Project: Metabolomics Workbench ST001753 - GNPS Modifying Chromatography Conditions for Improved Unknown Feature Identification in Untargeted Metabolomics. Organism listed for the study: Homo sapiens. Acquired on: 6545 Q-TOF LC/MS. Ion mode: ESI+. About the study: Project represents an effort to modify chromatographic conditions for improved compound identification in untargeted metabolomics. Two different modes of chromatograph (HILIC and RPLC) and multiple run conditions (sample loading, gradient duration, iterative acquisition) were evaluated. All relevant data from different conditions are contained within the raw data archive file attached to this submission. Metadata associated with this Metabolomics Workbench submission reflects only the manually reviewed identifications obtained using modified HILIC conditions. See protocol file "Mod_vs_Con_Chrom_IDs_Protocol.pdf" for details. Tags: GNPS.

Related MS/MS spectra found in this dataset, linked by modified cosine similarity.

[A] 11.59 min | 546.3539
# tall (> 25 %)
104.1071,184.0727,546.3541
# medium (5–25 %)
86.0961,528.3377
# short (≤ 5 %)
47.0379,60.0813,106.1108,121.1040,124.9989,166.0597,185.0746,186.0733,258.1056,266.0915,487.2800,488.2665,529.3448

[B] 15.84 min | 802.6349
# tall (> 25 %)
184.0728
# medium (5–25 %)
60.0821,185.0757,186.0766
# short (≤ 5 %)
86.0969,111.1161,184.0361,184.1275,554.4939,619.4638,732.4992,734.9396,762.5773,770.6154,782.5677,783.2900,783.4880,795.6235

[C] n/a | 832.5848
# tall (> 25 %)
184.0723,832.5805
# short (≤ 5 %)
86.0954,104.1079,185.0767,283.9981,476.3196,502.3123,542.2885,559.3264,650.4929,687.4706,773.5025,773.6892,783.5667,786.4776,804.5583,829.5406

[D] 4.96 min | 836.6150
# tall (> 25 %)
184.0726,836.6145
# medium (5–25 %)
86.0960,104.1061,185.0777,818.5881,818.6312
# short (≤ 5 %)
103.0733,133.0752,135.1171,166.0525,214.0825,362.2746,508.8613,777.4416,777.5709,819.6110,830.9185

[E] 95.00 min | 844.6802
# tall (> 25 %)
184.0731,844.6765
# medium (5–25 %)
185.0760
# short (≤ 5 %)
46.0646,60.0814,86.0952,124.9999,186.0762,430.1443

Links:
D = A +C20H34O (290.2611)
E = A +C20H42O (298.3263)
C = A +C20H30O (286.2309)
E = B +C3H6 (42.0452)

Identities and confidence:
A: Fragments: 184.0727 C5H15NO4P+, 104.1071 C5H14NO+, 86.0961 C5H12N+. Likely formula C28H52NO7P ([M+H]+, ion C28H53NO7P+). Class: Glycerophospholipids.
D: Fragment formulas: 184.0726 C5H15NO4P+, 104.1061 C5H14NO+, 86.0960 C5H12N+. Lipid: PC 40:5 (C48H86NO8P, [M+H]+).
E: Fragments are those of a phosphatidylcholine. Mass fits PC 40:1, C48H94NO8P, as [M+H]+.
C: PC 40:7, C48H82NO8P, [M+H]+; phosphatidylcholine by its class-specific fragments.
B: PC 37:1, C45H88NO8P, [M+H]+; phosphatidylcholine by its class-specific fragments.
